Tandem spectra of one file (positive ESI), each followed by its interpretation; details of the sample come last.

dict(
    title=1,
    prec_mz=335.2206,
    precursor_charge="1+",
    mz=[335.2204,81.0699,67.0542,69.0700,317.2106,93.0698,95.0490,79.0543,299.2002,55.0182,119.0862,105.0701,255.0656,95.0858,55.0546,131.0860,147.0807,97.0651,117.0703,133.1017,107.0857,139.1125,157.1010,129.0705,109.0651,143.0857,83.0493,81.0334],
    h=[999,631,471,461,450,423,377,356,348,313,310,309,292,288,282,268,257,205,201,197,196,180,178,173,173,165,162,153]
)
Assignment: The ion is C20H31O4+. Elutes at 5.6 min.
Peaks: 55.0182 C3H3O+; 55.0546 C4H7+; 67.0542 C5H7+; 69.0700 C5H9+; 79.0543 C6H7+; 81.0334 C5H5O+; 81.0699 C6H9+; 83.0493 C5H7O+; 93.0698 C7H9+; 95.0490 C6H7O+; 95.0858 C7H11+; 97.0651 C6H9O+; 105.0701 C8H9+; 107.0857 C8H11+; 109.0651 C7H9O+; 117.0703 C9H9+; 119.0862 C9H11+; 129.0705 C10H9+; 131.0860 C10H11+; 133.1017 C10H13+; 139.1125 C9H15O+; 143.0857 C11H11+; 147.0807 C10H11O+; 157.1010 C12H13+; 299.2002 C20H27O2+ (loss of 2 H2O); 317.2106 C20H29O3+ (loss of H2O); 335.2204 C20H31O4+ precursor

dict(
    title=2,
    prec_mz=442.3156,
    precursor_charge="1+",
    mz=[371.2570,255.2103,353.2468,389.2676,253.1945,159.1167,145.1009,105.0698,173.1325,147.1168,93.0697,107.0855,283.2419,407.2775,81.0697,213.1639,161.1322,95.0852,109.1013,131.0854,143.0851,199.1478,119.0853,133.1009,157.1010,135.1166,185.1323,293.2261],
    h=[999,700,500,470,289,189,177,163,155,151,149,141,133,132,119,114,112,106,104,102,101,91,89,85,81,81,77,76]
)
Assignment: Likely formula C24H40O6 ([M+NH4]+, ion C24H44NO6+). Likely class: Steroids and steroid derivatives. Elutes at 5.6 min.
Possible structures for C24H40O6 [M+NH4]+ (probability): 1b,3a,7b-Trihydroxy-5b-cholanoic acid, CC12CCC3C(C(O)CC4CC(O)CC(O)C43C)C1CCC2C(O)CCCC(=O)O, p=5%; CC(CC(O)C(=O)O)C1CC(O)C2C3C(O)CC4CC(O)CCC4(C)C3CCC12C, p=4%; CC(C(O)CC(=O)O)C1CCC2C3C(O)CC4CC(O)CCC4(C)C3CC(O)C12C, p=3%; not listed, p=88%
Peaks: 81.0697 C6H9+; 93.0697 C7H9+; 95.0852 C7H11+; 105.0698 C8H9+; 107.0855 C8H11+; 109.1013 C8H13+; 119.0853 C9H11+; 131.0854 C10H11+; 133.1009 C10H13+; 135.1166 C10H15+; 143.0851 C11H11+; 145.1009 C11H13+; 147.1168 C11H15+; 157.1010 C12H13+; 159.1167 C12H15+; 161.1322 C12H17+; 173.1325 C13H17+; 185.1323 C14H17+; 199.1478 C15H19+; 213.1639 C16H21+; 283.2419 C21H31+; 293.2261 C22H29+; 353.2468 C24H33O2+ (loss of H11NO4); 371.2570 C24H35O3+ (loss of H9NO3); 389.2676 C24H37O4+ (loss of 2 H2O + NH3); 407.2775 C24H39O5+ (loss of H2O + NH3)

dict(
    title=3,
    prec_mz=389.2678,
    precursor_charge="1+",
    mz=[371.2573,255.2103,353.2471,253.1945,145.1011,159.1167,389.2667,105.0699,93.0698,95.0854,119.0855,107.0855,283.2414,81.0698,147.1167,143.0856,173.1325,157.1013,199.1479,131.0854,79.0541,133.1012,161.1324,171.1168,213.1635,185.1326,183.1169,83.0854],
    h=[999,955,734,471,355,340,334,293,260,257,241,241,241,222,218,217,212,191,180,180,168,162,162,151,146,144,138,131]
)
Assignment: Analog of 9-acetyl-17-hydroxy-10,14-dimethyl-20-oxahexacyclo[11.9.0.0<2,10>.0<4,9>.0<14, 19>.0<19,21>]docosane (CC(=O)C12CCCCC1CC1C3CC4OC45CC(O)CCC5(C)C3CCC12C); mass difference +1.9793, +O -CH2. 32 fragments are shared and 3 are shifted. So [M+H]+ of C24H36O4. The link is tentative. Possibly an in-source product of scan 2. Elutes at 5.7 min.
Peaks: 79.0541 C6H7+; 81.0698 C6H9+; 93.0698 C7H9+; 95.0854 C7H11+; 105.0699 C8H9+; 107.0855 C8H11+; 119.0855 C9H11+; 131.0854 C10H11+; 133.1012 C10H13+; 143.0856 C11H11+; 145.1011 C11H13+; 147.1167 C11H15+; 157.1013 C12H13+; 159.1167 C12H15+; 161.1324 C12H17+; 171.1168 C13H15+; 173.1325 C13H17+; 183.1169 C14H15+; 185.1326 C14H17+; 199.1479 C15H19+; 213.1635 C16H21+; 353.2471 C24H33O2+ (loss of 2 H2O); 371.2573 C24H35O3+ (loss of H2O); 389.2667 C24H37O4+ precursor

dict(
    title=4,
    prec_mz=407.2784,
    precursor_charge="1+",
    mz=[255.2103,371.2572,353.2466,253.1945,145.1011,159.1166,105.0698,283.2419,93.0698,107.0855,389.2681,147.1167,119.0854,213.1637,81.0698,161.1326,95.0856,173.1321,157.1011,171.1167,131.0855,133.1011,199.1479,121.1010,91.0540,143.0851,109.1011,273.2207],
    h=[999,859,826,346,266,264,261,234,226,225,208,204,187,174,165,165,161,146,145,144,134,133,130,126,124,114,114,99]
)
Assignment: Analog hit: cholic acid | CC(CCC(=O)O)C1CCC2C3C(O)CC4CC(O)CCC4(C)C3CC(O)C12C | [M+H-H2O]+ | delta +15.9949 | +O. (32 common, 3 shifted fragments) That gives C24H39O5+. The scaffold is a hypothesis. Elutes at 5.7 min.
Peaks: 81.0698 C6H9+; 91.0540 C7H7+; 93.0698 C7H9+; 95.0856 C7H11+; 105.0698 C8H9+; 107.0855 C8H11+; 109.1011 C8H13+; 119.0854 C9H11+; 121.1010 C9H13+; 131.0855 C10H11+; 133.1011 C10H13+; 143.0851 C11H11+; 145.1011 C11H13+; 147.1167 C11H15+; 157.1011 C12H13+; 159.1166 C12H15+; 161.1326 C12H17+; 171.1167 C13H15+; 173.1321 C13H17+; 199.1479 C15H19+; 213.1637 C16H21+; 353.2466 C24H33O2+ (loss of 3 H2O); 371.2572 C24H35O3+ (loss of 2 H2O); 389.2681 C24H37O4+ (loss of H2O)

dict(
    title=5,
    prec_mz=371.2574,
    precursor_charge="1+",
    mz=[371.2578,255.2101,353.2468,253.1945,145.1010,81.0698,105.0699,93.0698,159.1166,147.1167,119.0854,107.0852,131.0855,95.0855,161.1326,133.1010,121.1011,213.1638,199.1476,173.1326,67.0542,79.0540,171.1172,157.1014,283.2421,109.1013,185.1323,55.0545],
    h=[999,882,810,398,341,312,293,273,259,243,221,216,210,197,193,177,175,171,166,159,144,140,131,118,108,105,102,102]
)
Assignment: Level 3: related to the [M+H]+ ion of Resibufogenin, CC12CCC(O)CC1CCC1C2CCC2(C)C(c3ccc(=O)oc3)CC3OC312, with +H2 -O (-13.9793 Da). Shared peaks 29, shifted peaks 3. Ion C24H35O3+, neutral C24H34O3. The formula is firmer than the structure. Co-elutes with scan 2, which gives this ion as a fragment: possibly formed in the source. Elutes at 5.7 min.
Peaks: 67.0542 C5H7+; 79.0540 C6H7+; 81.0698 C6H9+; 93.0698 C7H9+; 95.0855 C7H11+; 105.0699 C8H9+; 107.0852 C8H11+; 109.1013 C8H13+; 119.0854 C9H11+; 121.1011 C9H13+; 131.0855 C10H11+; 133.1010 C10H13+; 145.1010 C11H13+; 147.1167 C11H15+; 157.1014 C12H13+; 159.1166 C12H15+; 161.1326 C12H17+; 171.1172 C13H15+; 173.1326 C13H17+; 185.1323 C14H17+; 199.1476 C15H19+; 253.1945 C19H25+; 255.2101 C19H27+; 353.2468 C24H33O2+ (loss of H2O); 371.2578 C24H35O3+ precursor

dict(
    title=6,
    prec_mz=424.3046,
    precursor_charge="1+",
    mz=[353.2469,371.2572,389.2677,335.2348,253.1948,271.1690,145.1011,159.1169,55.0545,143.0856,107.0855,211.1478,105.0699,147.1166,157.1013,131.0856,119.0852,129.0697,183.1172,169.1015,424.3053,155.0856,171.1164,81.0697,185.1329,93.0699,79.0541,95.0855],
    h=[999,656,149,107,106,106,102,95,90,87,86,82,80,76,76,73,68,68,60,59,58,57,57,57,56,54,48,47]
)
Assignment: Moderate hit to 3-Dehydrocholic acid, CC(CCC(=O)O)C1CCC2C3C(O)CC4CC(=O)CCC4(C)C3CC(O)C12C; C24H38O5 as [M+NH4]+. The formula is firmer than the structure. Elutes at 5.7 min.
Peaks: 55.0545 C4H7+; 79.0541 C6H7+; 81.0697 C6H9+; 93.0699 C7H9+; 95.0855 C7H11+; 105.0699 C8H9+; 107.0855 C8H11+; 119.0852 C9H11+; 131.0856 C10H11+; 143.0856 C11H11+; 145.1011 C11H13+; 147.1166 C11H15+; 157.1013 C12H13+; 159.1169 C12H15+; 169.1015 C13H13+; 171.1164 C13H15+; 183.1172 C14H15+; 185.1329 C14H17+; 211.1478 C16H19+; 353.2469 C24H33O2+ (loss of H9NO3); 371.2572 C24H35O3+ (loss of 2 H2O + NH3); 424.3053 C24H42NO5+ precursor

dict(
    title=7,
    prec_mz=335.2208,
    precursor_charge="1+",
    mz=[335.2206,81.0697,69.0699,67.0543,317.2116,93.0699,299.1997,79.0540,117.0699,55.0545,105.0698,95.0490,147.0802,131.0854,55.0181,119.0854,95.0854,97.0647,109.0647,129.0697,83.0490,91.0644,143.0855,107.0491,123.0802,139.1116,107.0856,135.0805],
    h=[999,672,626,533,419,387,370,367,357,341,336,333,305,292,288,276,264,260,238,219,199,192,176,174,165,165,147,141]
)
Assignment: The ion is C20H31O4+. Elutes at 5.7 min.
Peaks: 55.0181 C3H3O+; 55.0545 C4H7+; 67.0543 C5H7+; 69.0699 C5H9+; 79.0540 C6H7+; 81.0697 C6H9+; 83.0490 C5H7O+; 93.0699 C7H9+; 95.0490 C6H7O+; 95.0854 C7H11+; 97.0647 C6H9O+; 105.0698 C8H9+; 107.0491 C7H7O+; 107.0856 C8H11+; 109.0647 C7H9O+; 117.0699 C9H9+; 119.0854 C9H11+; 123.0802 C8H11O+; 129.0697 C10H9+; 131.0854 C10H11+; 135.0805 C9H11O+; 139.1116 C9H15O+; 143.0855 C11H11+; 147.0802 C10H11O+; 299.1997 C20H27O2+ (loss of 2 H2O); 317.2116 C20H29O3+ (loss of H2O); 335.2206 C20H31O4+ precursor

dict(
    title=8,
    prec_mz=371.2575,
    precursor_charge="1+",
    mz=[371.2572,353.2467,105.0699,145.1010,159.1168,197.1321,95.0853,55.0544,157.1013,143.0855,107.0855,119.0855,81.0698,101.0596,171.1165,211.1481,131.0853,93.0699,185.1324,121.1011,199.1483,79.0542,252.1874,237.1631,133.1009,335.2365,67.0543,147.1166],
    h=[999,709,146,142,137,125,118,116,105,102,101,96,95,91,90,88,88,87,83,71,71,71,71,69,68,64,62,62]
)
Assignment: The ion is C24H35O3+. Likely class: Steroids and steroid derivatives. Possibly formed in the source. Elutes at 5.7 min.
Peaks: 55.0544 C4H7+; 67.0543 C5H7+; 79.0542 C6H7+; 81.0698 C6H9+; 93.0699 C7H9+; 95.0853 C7H11+; 101.0596 C5H9O2+; 105.0699 C8H9+; 107.0855 C8H11+; 119.0855 C9H11+; 121.1011 C9H13+; 131.0853 C10H11+; 133.1009 C10H13+; 143.0855 C11H11+; 145.1010 C11H13+; 147.1166 C11H15+; 157.1013 C12H13+; 159.1168 C12H15+; 171.1165 C13H15+; 185.1324 C14H17+; 197.1321 C15H17+; 199.1483 C15H19+; 211.1481 C16H19+; 237.1631 C18H21+; 335.2365 C24H31O+ (loss of 2 H2O); 353.2467 C24H33O2+ (loss of H2O); 371.2572 C24H35O3+ precursor

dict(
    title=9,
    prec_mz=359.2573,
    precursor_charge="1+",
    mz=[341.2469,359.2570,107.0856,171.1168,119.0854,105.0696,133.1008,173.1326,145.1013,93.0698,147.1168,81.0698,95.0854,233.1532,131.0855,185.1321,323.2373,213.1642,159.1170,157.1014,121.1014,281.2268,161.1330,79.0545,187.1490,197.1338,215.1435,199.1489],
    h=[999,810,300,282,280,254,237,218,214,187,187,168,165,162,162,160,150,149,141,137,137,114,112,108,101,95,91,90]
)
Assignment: The ion is C23H35O3+. Likely class: Steroids and steroid derivatives. Elutes at 5.7 min.
Peaks: 79.0545 C6H7+; 81.0698 C6H9+; 93.0698 C7H9+; 95.0854 C7H11+; 105.0696 C8H9+; 107.0856 C8H11+; 119.0854 C9H11+; 121.1014 C9H13+; 131.0855 C10H11+; 133.1008 C10H13+; 145.1013 C11H13+; 147.1168 C11H15+; 157.1014 C12H13+; 159.1170 C12H15+; 161.1330 C12H17+; 171.1168 C13H15+; 173.1326 C13H17+; 185.1321 C14H17+; 199.1489 C15H19+; 213.1642 C16H21+; 215.1435 C15H19O+; 233.1532 C15H21O2+; 281.2268 C21H29+ (loss of C2H6O3); 323.2373 C23H31O+ (loss of 2 H2O); 341.2469 C23H33O2+ (loss of H2O); 359.2570 C23H35O3+ precursor

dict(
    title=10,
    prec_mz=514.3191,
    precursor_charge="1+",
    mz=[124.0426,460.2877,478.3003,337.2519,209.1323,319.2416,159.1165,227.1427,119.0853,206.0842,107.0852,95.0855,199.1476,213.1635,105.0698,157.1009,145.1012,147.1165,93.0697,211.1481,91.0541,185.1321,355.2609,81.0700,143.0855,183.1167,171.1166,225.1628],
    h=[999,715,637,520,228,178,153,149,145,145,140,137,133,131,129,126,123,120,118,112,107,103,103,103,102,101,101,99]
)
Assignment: Likely formula C27H47NO6S ([M+H]+, ion C27H48NO6S+). Likely class: Steroids and steroid derivatives. Elutes at 5.7 min.
Possible structures for C27H47NO6S [M+H]+ (probability): CC(CCC(=O)NCCS(C)(=O)=O)C1CCC2C3C(O)CC4CC(O)CCC4(C)C3CC(O)C12C, p=45%; CC(CCC(=O)NCCS(C)(=O)=O)C1CCC2C3C(O)C(O)C4CC(O)CCC4(C)C3CCC12C (in silico), p=4%; not listed, p=51%
Peaks: 81.0700 C6H9+; 91.0541 C7H7+; 93.0697 C7H9+; 95.0855 C7H11+; 105.0698 C8H9+; 107.0852 C8H11+; 119.0853 C9H11+; 124.0426 C3H10NO2S+; 143.0855 C11H11+; 145.1012 C11H13+; 147.1165 C11H15+; 157.1009 C12H13+; 159.1165 C12H15+; 171.1166 C13H15+; 183.1167 C14H15+; 185.1321 C14H17+; 199.1476 C15H19+; 206.0842 C8H16NO3S+; 209.1323 C16H17+; 211.1481 C16H19+; 213.1635 C16H21+; 225.1628 C17H21+; 227.1427 C16H19O+; 319.2416 C24H31+; 337.2519 C24H33O+; 460.2877 C27H42NO3S+ (loss of 3 H2O)

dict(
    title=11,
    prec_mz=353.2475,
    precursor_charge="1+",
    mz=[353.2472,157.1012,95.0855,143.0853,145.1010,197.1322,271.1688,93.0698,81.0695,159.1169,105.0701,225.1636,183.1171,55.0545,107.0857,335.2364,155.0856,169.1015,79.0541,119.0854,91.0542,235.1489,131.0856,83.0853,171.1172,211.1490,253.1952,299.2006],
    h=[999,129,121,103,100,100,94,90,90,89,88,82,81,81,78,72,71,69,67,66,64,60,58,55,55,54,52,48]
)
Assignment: The ion is C24H33O2+. Likely class: Steroids and steroid derivatives. Possibly formed in the source. Elutes at 5.7 min.
Peaks: 55.0545 C4H7+; 79.0541 C6H7+; 81.0695 C6H9+; 83.0853 C6H11+; 91.0542 C7H7+; 93.0698 C7H9+; 95.0855 C7H11+; 105.0701 C8H9+; 107.0857 C8H11+; 119.0854 C9H11+; 131.0856 C10H11+; 143.0853 C11H11+; 145.1010 C11H13+; 155.0856 C12H11+; 157.1012 C12H13+; 159.1169 C12H15+; 169.1015 C13H13+; 171.1172 C13H15+; 183.1171 C14H15+; 197.1322 C15H17+; 225.1636 C17H21+; 235.1489 C18H19+; 253.1952 C19H25+; 271.1688 C18H23O2+ (loss of C6H10); 299.2006 C20H27O2+ (loss of C4H6); 335.2364 C24H31O+ (loss of H2O); 353.2472 C24H33O2+ precursor

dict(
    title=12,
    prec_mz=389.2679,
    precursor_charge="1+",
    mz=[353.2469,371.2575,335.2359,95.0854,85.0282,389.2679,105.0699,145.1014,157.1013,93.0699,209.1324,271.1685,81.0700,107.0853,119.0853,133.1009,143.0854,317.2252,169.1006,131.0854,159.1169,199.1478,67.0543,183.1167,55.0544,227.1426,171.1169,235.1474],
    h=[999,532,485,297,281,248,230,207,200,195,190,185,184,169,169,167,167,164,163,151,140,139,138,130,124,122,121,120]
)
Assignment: The ion is C24H37O4+. Possibly formed in the source. Elutes at 5.8 min.
Peaks: 55.0544 C4H7+; 67.0543 C5H7+; 81.0700 C6H9+; 85.0282 C4H5O2+; 93.0699 C7H9+; 95.0854 C7H11+; 105.0699 C8H9+; 107.0853 C8H11+; 119.0853 C9H11+; 131.0854 C10H11+; 133.1009 C10H13+; 143.0854 C11H11+; 145.1014 C11H13+; 157.1013 C12H13+; 159.1169 C12H15+; 169.1006 C13H13+; 171.1169 C13H15+; 183.1167 C14H15+; 199.1478 C15H19+; 209.1324 C16H17+; 227.1426 C16H19O+; 271.1685 C18H23O2+; 317.2252 C24H29+ (loss of H8O4); 335.2359 C24H31O+ (loss of 3 H2O); 353.2469 C24H33O2+ (loss of 2 H2O); 371.2575 C24H35O3+ (loss of H2O); 389.2679 C24H37O4+ precursor

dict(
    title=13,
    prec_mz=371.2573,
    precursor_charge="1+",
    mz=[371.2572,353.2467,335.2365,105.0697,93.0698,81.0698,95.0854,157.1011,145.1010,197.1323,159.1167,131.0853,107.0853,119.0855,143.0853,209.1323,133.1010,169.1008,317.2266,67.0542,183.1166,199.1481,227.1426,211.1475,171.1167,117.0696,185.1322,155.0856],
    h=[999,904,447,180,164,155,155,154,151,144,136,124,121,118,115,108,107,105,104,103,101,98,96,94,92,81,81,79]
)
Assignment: The ion is C24H35O3+. Elutes at 5.8 min.
Peaks: 67.0542 C5H7+; 81.0698 C6H9+; 93.0698 C7H9+; 95.0854 C7H11+; 105.0697 C8H9+; 107.0853 C8H11+; 117.0696 C9H9+; 119.0855 C9H11+; 131.0853 C10H11+; 133.1010 C10H13+; 143.0853 C11H11+; 145.1010 C11H13+; 155.0856 C12H11+; 157.1011 C12H13+; 159.1167 C12H15+; 169.1008 C13H13+; 171.1167 C13H15+; 183.1166 C14H15+; 185.1322 C14H17+; 197.1323 C15H17+; 199.1481 C15H19+; 209.1323 C16H17+; 211.1475 C16H19+; 227.1426 C16H19O+; 317.2266 C24H29+ (loss of 3 H2O); 335.2365 C24H31O+ (loss of 2 H2O); 353.2467 C24H33O2+ (loss of H2O); 371.2572 C24H35O3+ precursor

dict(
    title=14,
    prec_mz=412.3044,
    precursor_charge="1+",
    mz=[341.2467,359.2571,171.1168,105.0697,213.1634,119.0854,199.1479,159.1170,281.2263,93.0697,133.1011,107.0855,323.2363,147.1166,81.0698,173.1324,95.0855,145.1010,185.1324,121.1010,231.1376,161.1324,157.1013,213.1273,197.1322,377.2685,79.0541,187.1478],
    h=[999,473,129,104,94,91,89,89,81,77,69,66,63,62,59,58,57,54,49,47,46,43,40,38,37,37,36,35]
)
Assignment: The ion is C23H42NO5+. Likely class: Steroids and steroid derivatives. Elutes at 5.8 min.
Peaks: 81.0698 C6H9+; 93.0697 C7H9+; 95.0855 C7H11+; 105.0697 C8H9+; 107.0855 C8H11+; 119.0854 C9H11+; 121.1010 C9H13+; 133.1011 C10H13+; 145.1010 C11H13+; 147.1166 C11H15+; 159.1170 C12H15+; 161.1324 C12H17+; 171.1168 C13H15+; 173.1324 C13H17+; 185.1324 C14H17+; 199.1479 C15H19+; 213.1634 C16H21+; 281.2263 C21H29+; 323.2363 C23H31O+ (loss of H11NO4); 341.2467 C23H33O2+ (loss of H9NO3); 359.2571 C23H35O3+ (loss of 2 H2O + NH3)

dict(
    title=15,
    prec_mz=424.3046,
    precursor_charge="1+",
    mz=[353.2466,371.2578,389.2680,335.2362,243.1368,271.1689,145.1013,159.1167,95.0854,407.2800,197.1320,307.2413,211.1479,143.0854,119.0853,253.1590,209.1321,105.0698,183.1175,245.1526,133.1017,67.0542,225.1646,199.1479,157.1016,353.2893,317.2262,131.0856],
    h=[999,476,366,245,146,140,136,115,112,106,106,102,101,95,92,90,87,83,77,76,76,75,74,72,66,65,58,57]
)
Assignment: The ion is C24H42NO5+. Elutes at 5.8 min.
Peaks: 67.0542 C5H7+; 95.0854 C7H11+; 105.0698 C8H9+; 119.0853 C9H11+; 131.0856 C10H11+; 133.1017 C10H13+; 143.0854 C11H11+; 145.1013 C11H13+; 157.1016 C12H13+; 159.1167 C12H15+; 183.1175 C14H15+; 197.1320 C15H17+; 199.1479 C15H19+; 209.1321 C16H17+; 211.1479 C16H19+; 307.2413 C23H31+; 335.2362 C24H31O+ (loss of H11NO4); 353.2466 C24H33O2+ (loss of H9NO3); 371.2578 C24H35O3+ (loss of 2 H2O + NH3); 389.2680 C24H37O4+ (loss of H2O + NH3); 407.2800 C24H39O5+ (loss of NH3)

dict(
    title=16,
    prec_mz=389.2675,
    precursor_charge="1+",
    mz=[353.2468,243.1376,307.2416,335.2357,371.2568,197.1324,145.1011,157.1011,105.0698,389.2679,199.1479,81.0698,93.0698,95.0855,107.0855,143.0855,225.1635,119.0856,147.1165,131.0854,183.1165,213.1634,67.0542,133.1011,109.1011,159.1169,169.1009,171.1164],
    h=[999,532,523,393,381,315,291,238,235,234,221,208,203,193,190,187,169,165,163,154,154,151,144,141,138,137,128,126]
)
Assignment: The ion is C24H37O4+. Likely class: Steroids and steroid derivatives. Possibly formed in the source. Elutes at 5.8 min.
Peaks: 67.0542 C5H7+; 81.0698 C6H9+; 93.0698 C7H9+; 95.0855 C7H11+; 105.0698 C8H9+; 107.0855 C8H11+; 109.1011 C8H13+; 119.0856 C9H11+; 131.0854 C10H11+; 133.1011 C10H13+; 143.0855 C11H11+; 145.1011 C11H13+; 147.1165 C11H15+; 157.1011 C12H13+; 159.1169 C12H15+; 169.1009 C13H13+; 171.1164 C13H15+; 183.1165 C14H15+; 197.1324 C15H17+; 199.1479 C15H19+; 213.1634 C16H21+; 225.1635 C17H21+; 243.1376 C16H19O2+; 307.2416 C23H31+ (loss of CH6O4); 335.2357 C24H31O+ (loss of 3 H2O); 353.2468 C24H33O2+ (loss of 2 H2O); 371.2568 C24H35O3+ (loss of H2O); 389.2679 C24H37O4+ precursor

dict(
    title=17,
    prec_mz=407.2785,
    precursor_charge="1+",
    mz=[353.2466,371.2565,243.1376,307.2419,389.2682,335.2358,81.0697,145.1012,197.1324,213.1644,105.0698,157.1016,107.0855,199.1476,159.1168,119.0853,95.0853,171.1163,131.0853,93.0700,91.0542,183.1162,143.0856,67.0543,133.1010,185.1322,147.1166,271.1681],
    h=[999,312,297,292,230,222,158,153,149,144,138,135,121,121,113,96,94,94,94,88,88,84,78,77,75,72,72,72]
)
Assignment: C24H38O5, seen as [M+H]+. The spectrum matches 3-alpha-7-beta-12-keto, CC(CCC(=O)O)C1CCC2C3C(O)CC4CC(O)CCC4(C)C3CC(=O)C12C (MSI level 2). Elutes at 5.9 min.
Peaks: 81.0697 C6H9+; 91.0542 C7H7+; 93.0700 C7H9+; 95.0853 C7H11+; 105.0698 C8H9+; 107.0855 C8H11+; 119.0853 C9H11+; 131.0853 C10H11+; 133.1010 C10H13+; 143.0856 C11H11+; 145.1012 C11H13+; 147.1166 C11H15+; 157.1016 C12H13+; 159.1168 C12H15+; 171.1163 C13H15+; 183.1162 C14H15+; 185.1322 C14H17+; 197.1324 C15H17+; 199.1476 C15H19+; 213.1644 C16H21+; 307.2419 C23H31+; 335.2358 C24H31O+ (loss of H8O4); 353.2466 C24H33O2+ (loss of 3 H2O); 371.2565 C24H35O3+ (loss of 2 H2O); 389.2682 C24H37O4+ (loss of H2O)

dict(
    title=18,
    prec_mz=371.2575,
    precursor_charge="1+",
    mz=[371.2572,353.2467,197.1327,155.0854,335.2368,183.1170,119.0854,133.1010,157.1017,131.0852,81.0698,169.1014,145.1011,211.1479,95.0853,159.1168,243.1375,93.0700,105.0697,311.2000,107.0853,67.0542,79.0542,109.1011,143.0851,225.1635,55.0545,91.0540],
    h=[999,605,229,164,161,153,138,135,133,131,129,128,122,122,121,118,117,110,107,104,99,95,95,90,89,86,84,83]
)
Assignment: The ion is C24H35O3+. Likely class: Steroids and steroid derivatives. Possibly formed in the source. Elutes at 5.9 min.
Peaks: 55.0545 C4H7+; 67.0542 C5H7+; 79.0542 C6H7+; 81.0698 C6H9+; 91.0540 C7H7+; 93.0700 C7H9+; 95.0853 C7H11+; 105.0697 C8H9+; 107.0853 C8H11+; 109.1011 C8H13+; 119.0854 C9H11+; 131.0852 C10H11+; 133.1010 C10H13+; 143.0851 C11H11+; 145.1011 C11H13+; 155.0854 C12H11+; 157.1017 C12H13+; 159.1168 C12H15+; 169.1014 C13H13+; 183.1170 C14H15+; 197.1327 C15H17+; 211.1479 C16H19+; 225.1635 C17H21+; 243.1375 C16H19O2+; 311.2000 C21H27O2+ (loss of C3H8O); 335.2368 C24H31O+ (loss of 2 H2O); 353.2467 C24H33O2+ (loss of H2O); 371.2572 C24H35O3+ precursor

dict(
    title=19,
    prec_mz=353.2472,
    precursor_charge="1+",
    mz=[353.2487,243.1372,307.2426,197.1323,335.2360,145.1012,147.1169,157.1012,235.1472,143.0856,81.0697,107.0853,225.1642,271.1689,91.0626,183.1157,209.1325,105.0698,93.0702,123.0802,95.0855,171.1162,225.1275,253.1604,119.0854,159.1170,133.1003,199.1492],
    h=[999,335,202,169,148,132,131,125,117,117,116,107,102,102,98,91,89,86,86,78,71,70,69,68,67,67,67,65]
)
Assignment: The ion is C24H33O2+. Likely class: Steroids and steroid derivatives. Possibly formed in the source. Elutes at 5.9 min.
Peaks: 81.0697 C6H9+; 93.0702 C7H9+; 95.0855 C7H11+; 105.0698 C8H9+; 107.0853 C8H11+; 119.0854 C9H11+; 123.0802 C8H11O+; 133.1003 C10H13+; 143.0856 C11H11+; 145.1012 C11H13+; 147.1169 C11H15+; 157.1012 C12H13+; 159.1170 C12H15+; 171.1162 C13H15+; 183.1157 C14H15+; 197.1323 C15H17+; 209.1325 C16H17+; 225.1275 C16H17O+; 225.1642 C17H21+; 235.1472 C18H19+; 243.1372 C16H19O2+; 271.1689 C18H23O2+ (loss of C6H10); 307.2426 C23H31+ (loss of CH2O2); 335.2360 C24H31O+ (loss of H2O); 353.2487 C24H33O2+ precursor

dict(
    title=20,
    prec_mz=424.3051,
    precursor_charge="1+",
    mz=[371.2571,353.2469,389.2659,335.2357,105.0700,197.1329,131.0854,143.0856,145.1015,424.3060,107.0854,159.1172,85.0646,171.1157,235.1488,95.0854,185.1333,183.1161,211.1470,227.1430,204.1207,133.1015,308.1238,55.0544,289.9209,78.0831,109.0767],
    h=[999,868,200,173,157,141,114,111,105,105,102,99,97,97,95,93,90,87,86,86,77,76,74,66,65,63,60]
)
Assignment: C24H38O5, [M+NH4]+: 3-Dehydrocholic acid or an isomer (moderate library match). CC(CCC(=O)O)C1CCC2C3C(O)CC4CC(=O)CCC4(C)C3CC(O)C12C. Belongs to Steroids and steroid derivatives. Elutes at 5.9 min.
Peaks: 55.0544 C4H7+; 95.0854 C7H11+; 105.0700 C8H9+; 107.0854 C8H11+; 131.0854 C10H11+; 133.1015 C10H13+; 143.0856 C11H11+; 145.1015 C11H13+; 159.1172 C12H15+; 171.1157 C13H15+; 183.1161 C14H15+; 197.1329 C15H17+; 211.1470 C16H19+; 335.2357 C24H31O+ (loss of H11NO4); 353.2469 C24H33O2+ (loss of H9NO3); 371.2571 C24H35O3+ (loss of 2 H2O + NH3); 424.3060 C24H42NO5+ precursor

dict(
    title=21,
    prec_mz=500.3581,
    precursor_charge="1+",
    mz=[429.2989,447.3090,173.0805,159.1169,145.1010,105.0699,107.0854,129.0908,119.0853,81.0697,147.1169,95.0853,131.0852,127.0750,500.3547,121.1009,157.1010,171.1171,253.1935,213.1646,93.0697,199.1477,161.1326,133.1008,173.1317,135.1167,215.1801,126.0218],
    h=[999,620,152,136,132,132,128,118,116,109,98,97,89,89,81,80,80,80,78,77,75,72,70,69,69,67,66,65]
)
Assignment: Level 3: related to the [M+NH4]+ ion of trihydroxycholestanoic acid, CC(CCCC(C)C1CCC2C3C(O)CC4CC(O)CCC4(C)C3CC(O)C12C)C(=O)O, with +O2 (+31.9898 Da). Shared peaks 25, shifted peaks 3. Formula C27H46O7, [M+NH4]+. Most simply two more oxygens, position undetermined. The scaffold is a hypothesis. Elutes at 5.9 min.
Peaks: 81.0697 C6H9+; 93.0697 C7H9+; 95.0853 C7H11+; 105.0699 C8H9+; 107.0854 C8H11+; 119.0853 C9H11+; 121.1009 C9H13+; 127.0750 C7H11O2+; 129.0908 C7H13O2+; 131.0852 C10H11+; 133.1008 C10H13+; 135.1167 C10H15+; 145.1010 C11H13+; 147.1169 C11H15+; 157.1010 C12H13+; 159.1169 C12H15+; 161.1326 C12H17+; 171.1171 C13H15+; 173.1317 C13H17+; 199.1477 C15H19+; 215.1801 C16H23+; 429.2989 C27H41O4+ (loss of H9NO3); 447.3090 C27H43O5+ (loss of 2 H2O + NH3); 500.3547 C27H50NO7+ precursor

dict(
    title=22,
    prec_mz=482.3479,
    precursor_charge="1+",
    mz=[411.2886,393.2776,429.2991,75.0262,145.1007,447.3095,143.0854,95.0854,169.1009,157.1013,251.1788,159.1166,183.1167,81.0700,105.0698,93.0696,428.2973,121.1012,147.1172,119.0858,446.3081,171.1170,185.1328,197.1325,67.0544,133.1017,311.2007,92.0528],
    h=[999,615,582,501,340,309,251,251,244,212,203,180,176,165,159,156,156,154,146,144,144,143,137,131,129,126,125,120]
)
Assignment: Level 3: related to the [M+NH4]+ ion of 3-Dehydrocholic acid, CC(CCC(=O)O)C1CCC2C3C(O)CC4CC(=O)CCC4(C)C3CC(O)C12C, with +C3H6O (+58.0419 Da). 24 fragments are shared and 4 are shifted. So [M+NH4]+ of C27H44O6. The formula is firmer than the structure. Elutes at 5.9 min.
Peaks: 67.0544 C5H7+; 81.0700 C6H9+; 93.0696 C7H9+; 95.0854 C7H11+; 105.0698 C8H9+; 119.0858 C9H11+; 121.1012 C9H13+; 133.1017 C10H13+; 143.0854 C11H11+; 145.1007 C11H13+; 147.1172 C11H15+; 157.1013 C12H13+; 159.1166 C12H15+; 169.1009 C13H13+; 171.1170 C13H15+; 183.1167 C14H15+; 185.1328 C14H17+; 197.1325 C15H17+; 393.2776 C27H37O2+ (loss of H11NO4); 411.2886 C27H39O3+ (loss of H9NO3); 429.2991 C27H41O4+ (loss of 2 H2O + NH3)

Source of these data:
Organism or sample type: Mus musculus
MS platform: Q Exactive
Sample: material: ileum; extract: 70% methanol
Project: BAAT knockout mouse metabolome
MassIVE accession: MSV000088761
